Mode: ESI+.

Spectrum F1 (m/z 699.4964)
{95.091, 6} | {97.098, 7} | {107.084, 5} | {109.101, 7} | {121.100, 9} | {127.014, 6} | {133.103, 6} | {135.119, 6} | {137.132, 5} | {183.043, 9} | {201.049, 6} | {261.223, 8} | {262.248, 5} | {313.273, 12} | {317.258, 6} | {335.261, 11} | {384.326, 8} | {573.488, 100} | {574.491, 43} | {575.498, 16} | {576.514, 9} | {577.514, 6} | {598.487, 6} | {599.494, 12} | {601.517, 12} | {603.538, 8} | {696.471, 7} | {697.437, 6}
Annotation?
Likely formula C39H71O8P ([M+H]+, ion C39H72O8P+). Class: Glycerophospholipids. Retention 592 s.
Structure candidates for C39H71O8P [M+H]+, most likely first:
- CCC=CCC=CCC=CCCCCCCCC(=O)OC(COC(=O)CCCCCCCCCCCCCCC)COP(=O)(O)OCC 0.30
- CCC=CCC=CCC=CCCCCCCCC(=O)OCC(COP(=O)(O)OCC)OC(=O)CCCCCCCCCCCCCCC (in silico) 0.04
- something else 0.66

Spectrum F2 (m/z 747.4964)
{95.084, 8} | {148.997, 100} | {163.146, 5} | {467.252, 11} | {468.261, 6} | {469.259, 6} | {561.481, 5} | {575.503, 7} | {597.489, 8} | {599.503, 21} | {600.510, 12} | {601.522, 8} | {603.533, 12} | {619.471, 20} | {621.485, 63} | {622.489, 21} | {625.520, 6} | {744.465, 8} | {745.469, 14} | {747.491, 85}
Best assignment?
Likely formula C41H73O8P ([M+Na]+, ion C41H73NaO8P+). Retention 648 s.
Structure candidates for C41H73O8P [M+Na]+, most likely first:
- CCCCCC=CCC=CCCCCCCCC(=O)OCC(COP(=O)(O)OCC)OC(=O)CCCCCCCC=CCC=CCCCCC 0.30
- CCCC=CCC=CCCCCCCCC(=O)OCC(COP(=O)(O)OCC)OC(=O)CCCCCCCCCC=CCC=CCCCCC 0.07
- CCCCC=CCC=CCCCCCCCC(=O)OCC(COP(=O)(O)OCC)OC(=O)CCCCCCCC=CCC=CCCCCCC 0.03
- something else 0.60

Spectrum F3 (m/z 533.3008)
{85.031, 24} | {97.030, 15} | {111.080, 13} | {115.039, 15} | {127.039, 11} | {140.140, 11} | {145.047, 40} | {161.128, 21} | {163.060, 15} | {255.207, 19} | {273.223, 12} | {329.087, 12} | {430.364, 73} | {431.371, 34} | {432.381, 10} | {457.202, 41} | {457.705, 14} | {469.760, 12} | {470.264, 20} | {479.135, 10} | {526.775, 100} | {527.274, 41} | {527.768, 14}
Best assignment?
Unassigned. Retention 284 s.

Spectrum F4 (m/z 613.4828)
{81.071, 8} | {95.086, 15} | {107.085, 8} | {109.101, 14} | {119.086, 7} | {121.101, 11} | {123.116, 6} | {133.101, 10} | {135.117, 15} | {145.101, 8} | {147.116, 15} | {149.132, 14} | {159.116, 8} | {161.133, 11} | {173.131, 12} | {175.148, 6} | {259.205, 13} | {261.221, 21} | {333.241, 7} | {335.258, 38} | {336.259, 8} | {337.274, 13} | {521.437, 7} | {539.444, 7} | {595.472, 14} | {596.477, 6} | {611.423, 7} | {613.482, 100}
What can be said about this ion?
Likely formula C39H64O5 ([M+H]+, ion C39H65O5+). Retention 608 s.

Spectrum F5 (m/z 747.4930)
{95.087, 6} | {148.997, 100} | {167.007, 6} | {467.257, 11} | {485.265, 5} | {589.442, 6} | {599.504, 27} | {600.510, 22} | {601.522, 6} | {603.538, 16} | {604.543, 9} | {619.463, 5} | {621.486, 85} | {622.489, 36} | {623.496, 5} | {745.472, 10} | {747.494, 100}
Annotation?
Likely formula C41H73O8P ([M+Na]+, ion C41H73NaO8P+). Class: Glycerophospholipids. Retention 587 s.
Structure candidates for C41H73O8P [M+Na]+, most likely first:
- CCCCCC=CCC=CCCCCCCCC(=O)OCC(COP(=O)(O)OCC)OC(=O)CCCCCCCC=CCC=CCCCCC 0.30
- CCCC=CCC=CCCCCCCCC(=O)OCC(COP(=O)(O)OCC)OC(=O)CCCCCCCCCC=CCC=CCCCCC 0.07
- CCCCC=CCC=CCCCCCCCC(=O)OCC(COP(=O)(O)OCC)OC(=O)CCCCCCCC=CCC=CCCCCCC 0.03
- something else 0.60

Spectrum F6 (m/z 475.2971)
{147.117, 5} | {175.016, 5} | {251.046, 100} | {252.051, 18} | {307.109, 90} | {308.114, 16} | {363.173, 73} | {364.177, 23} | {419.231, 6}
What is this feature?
Likely formula C28H43O4P ([M+H]+, ion C28H44O4P+). Class: Organic phosphoric acids and derivatives. Retention 493 s.
Structure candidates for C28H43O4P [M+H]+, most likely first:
- bis(2,4-ditert-butylphenyl) hydrogen phosphate, CC(C)(C)c1ccc(OP(=O)(O)Oc2ccc(C(C)(C)C)cc2C(C)(C)C)c(C(C)(C)C)c1 0.30
- bis(2,6-ditert-butylphenyl) hydrogen phosphate, CC(C)(C)c1cccc(C(C)(C)C)c1OP(=O)(O)Oc1c(C(C)(C)C)cccc1C(C)(C)C 0.07
- CC(C)(C)CC(C)(C)c1ccc(OP(=O)(O)Oc2ccc(C(C)(C)CC(C)(C)C)cc2)cc1 0.04
- bis(3,5-ditert-butylphenyl) hydrogen phosphate, CC(C)(C)c1cc(OP(=O)(O)Oc2cc(C(C)(C)C)cc(C(C)(C)C)c2)cc(C(C)(C)C)c1 0.03
- something else 0.56

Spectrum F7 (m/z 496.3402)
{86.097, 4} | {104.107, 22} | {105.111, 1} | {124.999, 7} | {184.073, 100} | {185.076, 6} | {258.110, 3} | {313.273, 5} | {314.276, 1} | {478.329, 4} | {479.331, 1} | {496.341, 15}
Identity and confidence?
LPC 16:0, C24H50NO7P, [M+H]+; lysophosphatidylcholine by its class-specific fragments. Retention 422 s.

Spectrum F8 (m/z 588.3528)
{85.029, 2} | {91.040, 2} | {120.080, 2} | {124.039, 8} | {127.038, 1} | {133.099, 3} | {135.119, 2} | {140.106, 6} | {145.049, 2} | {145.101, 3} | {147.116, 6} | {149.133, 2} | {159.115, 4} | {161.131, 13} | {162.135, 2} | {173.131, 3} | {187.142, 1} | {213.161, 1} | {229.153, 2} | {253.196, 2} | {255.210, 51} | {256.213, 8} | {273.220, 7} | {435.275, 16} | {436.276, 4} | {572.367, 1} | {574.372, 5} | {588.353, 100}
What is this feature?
Unassigned. Retention 267 s.

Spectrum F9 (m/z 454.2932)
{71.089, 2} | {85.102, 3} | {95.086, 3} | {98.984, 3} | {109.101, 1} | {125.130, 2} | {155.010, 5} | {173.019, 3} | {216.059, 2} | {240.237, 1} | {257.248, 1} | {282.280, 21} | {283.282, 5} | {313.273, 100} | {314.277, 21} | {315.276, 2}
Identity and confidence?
[M+H]+ of LPE 16:0, C21H44NO7P (rule-based lipid annotation). Retention 419 s.

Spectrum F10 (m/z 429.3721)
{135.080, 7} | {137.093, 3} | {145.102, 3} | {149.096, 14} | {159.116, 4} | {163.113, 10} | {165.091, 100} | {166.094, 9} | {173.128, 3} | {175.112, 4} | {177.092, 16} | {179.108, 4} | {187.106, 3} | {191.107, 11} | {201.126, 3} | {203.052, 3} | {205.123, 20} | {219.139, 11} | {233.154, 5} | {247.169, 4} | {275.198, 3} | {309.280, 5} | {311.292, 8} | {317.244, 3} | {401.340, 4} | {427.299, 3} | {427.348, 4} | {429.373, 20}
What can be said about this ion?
Ion formula C29H49O2+; adduct and structure open. Retention 630 s.
Structure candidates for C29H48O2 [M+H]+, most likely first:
- Cc1c(C)c2c(c(C)c1O)CCC(C)(C=CCC(C)CCCC(C)CCCC(C)C)O2 0.26
- something else 0.74

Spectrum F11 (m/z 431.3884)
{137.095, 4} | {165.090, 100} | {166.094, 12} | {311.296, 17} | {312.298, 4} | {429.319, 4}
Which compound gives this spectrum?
alpha-Tocopherol, Cc1c(C)c2c(c(C)c1O)CCC(C)(CCCC(C)CCCC(C)CCCC(C)C)O2 or a close isomer (C29H50O2, [M+H]+). Class: Prenol lipids. Retention 564 s.
Structure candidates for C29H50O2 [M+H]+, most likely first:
- alpha-Tocopherol, Cc1c(C)c2c(c(C)c1O)CCC(C)(CCCC(C)CCCC(C)CCCC(C)C)O2 0.13
- something else 0.87

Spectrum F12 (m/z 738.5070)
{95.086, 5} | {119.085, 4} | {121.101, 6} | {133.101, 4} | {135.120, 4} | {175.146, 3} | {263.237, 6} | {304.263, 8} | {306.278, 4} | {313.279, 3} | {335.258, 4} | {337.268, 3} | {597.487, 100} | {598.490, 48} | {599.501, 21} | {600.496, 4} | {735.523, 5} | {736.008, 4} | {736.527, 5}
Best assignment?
phosphatidylethanolamine; PE 36:5; C41H72NO8P; [M+H]+. Sum composition; the individual chains are not resolved. Retention 614 s.

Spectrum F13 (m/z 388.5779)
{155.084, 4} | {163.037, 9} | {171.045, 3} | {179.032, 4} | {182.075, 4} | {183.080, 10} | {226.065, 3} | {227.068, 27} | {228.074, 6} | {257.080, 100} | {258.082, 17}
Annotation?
No annotation. Retention 278 s.

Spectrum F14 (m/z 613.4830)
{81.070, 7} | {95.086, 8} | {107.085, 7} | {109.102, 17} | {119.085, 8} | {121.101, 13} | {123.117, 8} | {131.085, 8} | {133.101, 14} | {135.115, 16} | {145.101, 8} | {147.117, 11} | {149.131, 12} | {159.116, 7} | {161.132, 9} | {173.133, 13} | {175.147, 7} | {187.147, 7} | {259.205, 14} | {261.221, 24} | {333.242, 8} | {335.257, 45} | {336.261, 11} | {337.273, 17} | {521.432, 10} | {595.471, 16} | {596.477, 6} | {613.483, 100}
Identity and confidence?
Likely formula C39H64O5 ([M+H]+, ion C39H65O5+). Retention 575 s.

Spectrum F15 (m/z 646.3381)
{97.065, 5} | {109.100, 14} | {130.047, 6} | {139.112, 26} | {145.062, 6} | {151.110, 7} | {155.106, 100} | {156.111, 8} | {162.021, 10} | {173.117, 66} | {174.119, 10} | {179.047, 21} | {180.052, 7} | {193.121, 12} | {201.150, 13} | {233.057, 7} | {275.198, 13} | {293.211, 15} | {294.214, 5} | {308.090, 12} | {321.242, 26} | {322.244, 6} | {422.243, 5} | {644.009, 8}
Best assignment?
Not annotated. Retention 346 s.

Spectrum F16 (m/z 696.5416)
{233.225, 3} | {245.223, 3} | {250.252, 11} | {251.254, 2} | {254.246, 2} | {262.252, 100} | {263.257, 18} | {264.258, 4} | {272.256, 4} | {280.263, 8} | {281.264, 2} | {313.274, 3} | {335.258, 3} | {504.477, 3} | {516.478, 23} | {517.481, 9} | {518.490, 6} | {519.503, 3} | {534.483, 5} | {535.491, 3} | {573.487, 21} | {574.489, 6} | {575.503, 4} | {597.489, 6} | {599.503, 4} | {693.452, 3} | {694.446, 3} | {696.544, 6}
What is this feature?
Likely formula C40H73NO8 ([M+H]+, ion C40H74NO8+). Retention 596 s.

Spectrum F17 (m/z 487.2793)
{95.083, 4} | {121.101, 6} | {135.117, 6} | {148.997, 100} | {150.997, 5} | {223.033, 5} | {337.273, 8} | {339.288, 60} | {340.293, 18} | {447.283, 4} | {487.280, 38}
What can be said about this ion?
Likely formula C23H45O7P ([M+Na]+, ion C23H45NaO7P+). Retention 476 s.
Structure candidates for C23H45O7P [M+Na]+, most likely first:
- CCCCCCCCC=CCCCCCCCC(=O)OCC(O)COP(=O)(O)OCC 0.45
- CCCCCCCCC=CCCCCCCCC(=O)OCC(O)COP(=O)(OC)OC 0.25
- something else 0.30

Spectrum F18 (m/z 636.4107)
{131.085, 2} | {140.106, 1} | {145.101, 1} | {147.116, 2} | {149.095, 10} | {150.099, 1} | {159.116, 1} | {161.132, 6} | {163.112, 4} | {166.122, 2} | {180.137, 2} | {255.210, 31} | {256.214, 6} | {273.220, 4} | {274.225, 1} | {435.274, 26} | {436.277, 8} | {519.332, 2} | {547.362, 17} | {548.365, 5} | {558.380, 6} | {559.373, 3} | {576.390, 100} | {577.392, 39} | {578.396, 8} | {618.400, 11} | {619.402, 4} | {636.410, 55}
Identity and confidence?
Likely formula C35H57NO9 ([M+H]+, ion C35H58NO9+). Retention 270 s.
Structure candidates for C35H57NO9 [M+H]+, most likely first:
- CC(=O)OC1CC(C)CNC12OC1CC3C4CCC5CC(OC6OC(CO)C(O)C(O)C6O)CCC5(C)C4CCC3(C)C1C2C (in silico) 0.19
- something else 0.81

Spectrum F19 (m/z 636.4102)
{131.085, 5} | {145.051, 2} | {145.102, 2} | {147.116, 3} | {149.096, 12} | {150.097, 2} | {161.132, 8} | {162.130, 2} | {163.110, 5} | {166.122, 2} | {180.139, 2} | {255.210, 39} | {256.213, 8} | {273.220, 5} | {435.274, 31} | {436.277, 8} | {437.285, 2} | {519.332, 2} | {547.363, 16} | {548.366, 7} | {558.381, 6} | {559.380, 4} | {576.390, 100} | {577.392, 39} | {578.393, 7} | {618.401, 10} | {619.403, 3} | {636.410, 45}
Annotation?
Likely formula C35H57NO9 ([M+H]+, ion C35H58NO9+). Class: Steroids and steroid derivatives. Retention 272 s.
Structure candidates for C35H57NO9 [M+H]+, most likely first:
- CC(=O)OC1CC(C)CNC12OC1CC3C4CCC5CC(OC6OC(CO)C(O)C(O)C6O)CCC5(C)C4CCC3(C)C1C2C (in silico) 0.19
- something else 0.81

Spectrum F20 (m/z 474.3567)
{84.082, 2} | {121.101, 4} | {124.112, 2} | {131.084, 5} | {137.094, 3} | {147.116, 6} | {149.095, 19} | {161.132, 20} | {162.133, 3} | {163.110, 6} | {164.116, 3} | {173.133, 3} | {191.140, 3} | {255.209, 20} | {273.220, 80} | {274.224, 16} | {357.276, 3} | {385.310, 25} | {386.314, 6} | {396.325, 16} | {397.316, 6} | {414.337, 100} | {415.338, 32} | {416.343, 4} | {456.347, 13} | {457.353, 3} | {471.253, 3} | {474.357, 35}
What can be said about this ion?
Ion formula C29H48NO4+; adduct and structure open. Retention 258 s.

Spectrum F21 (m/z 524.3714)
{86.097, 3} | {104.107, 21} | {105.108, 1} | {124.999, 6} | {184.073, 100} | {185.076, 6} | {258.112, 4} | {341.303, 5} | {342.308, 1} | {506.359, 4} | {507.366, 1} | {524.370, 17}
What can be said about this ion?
Lipid: LPC 18:0 (C26H54NO7P, [M+H]+). Retention 460 s.

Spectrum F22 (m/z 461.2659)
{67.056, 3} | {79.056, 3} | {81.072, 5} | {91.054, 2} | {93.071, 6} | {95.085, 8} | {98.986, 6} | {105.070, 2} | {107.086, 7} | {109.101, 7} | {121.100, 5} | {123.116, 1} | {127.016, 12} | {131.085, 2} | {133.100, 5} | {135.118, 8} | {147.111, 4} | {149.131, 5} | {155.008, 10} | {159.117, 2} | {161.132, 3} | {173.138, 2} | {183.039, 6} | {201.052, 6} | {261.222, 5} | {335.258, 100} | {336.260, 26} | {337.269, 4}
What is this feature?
Likely formula C23H41O7P ([M+H]+, ion C23H42O7P+). Retention 420 s.
Structure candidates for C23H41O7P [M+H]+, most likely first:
- CCC=CCC=CCC=CCCCCCCCC(=O)OCC(O)COP(=O)(O)OCC 0.44
- CCC=CCC=CCC=CCCCCCCCC(=O)OC(CO)COP(=O)(O)OCC (in silico) 0.04
- something else 0.52

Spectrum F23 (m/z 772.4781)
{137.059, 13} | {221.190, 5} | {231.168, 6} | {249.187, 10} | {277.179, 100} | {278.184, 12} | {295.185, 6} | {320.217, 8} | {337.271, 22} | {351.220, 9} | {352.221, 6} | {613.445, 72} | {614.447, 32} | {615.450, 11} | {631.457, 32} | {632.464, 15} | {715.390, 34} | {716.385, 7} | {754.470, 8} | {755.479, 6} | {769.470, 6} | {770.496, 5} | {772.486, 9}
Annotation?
Not annotated. Retention 485 s.

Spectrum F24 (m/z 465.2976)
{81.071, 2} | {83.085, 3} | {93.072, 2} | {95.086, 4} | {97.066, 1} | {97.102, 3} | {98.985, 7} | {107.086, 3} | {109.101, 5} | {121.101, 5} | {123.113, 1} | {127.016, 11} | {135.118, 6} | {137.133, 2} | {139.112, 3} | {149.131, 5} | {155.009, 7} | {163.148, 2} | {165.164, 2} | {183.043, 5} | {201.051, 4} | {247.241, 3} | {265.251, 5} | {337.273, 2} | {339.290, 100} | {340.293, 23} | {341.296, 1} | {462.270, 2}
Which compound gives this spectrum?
Likely formula C23H45O7P ([M+H]+, ion C23H46O7P+). Class: Glycerophospholipids. Retention 474 s.
Structure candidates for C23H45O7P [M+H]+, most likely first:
- CCCCCCCCC=CCCCCCCCC(=O)OCC(O)COP(=O)(O)OCC 0.48
- CCCCCCCCC=CCCCCCCCC(=O)OCC(O)COP(=O)(OC)OC 0.19
- something else 0.33

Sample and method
Source given for the study: food metagenome
Acquired on: maXis
Study design: Untargeted LC-MS/MS profiling of many fruit, vegetable and mixed food items from the Global FoodOmics project, each extracted with ethanol. The design is a catalogue of different foods, with blanks and standard mixes.
Preparation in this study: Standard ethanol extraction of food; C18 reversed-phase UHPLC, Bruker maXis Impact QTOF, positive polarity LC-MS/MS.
Method: C18 UHPLC, positive mode, maXis Impact
Material: Tomatoes_raw
Extract: ethanol
Project: GFOP - Food - plate26 fruit/veg mixed
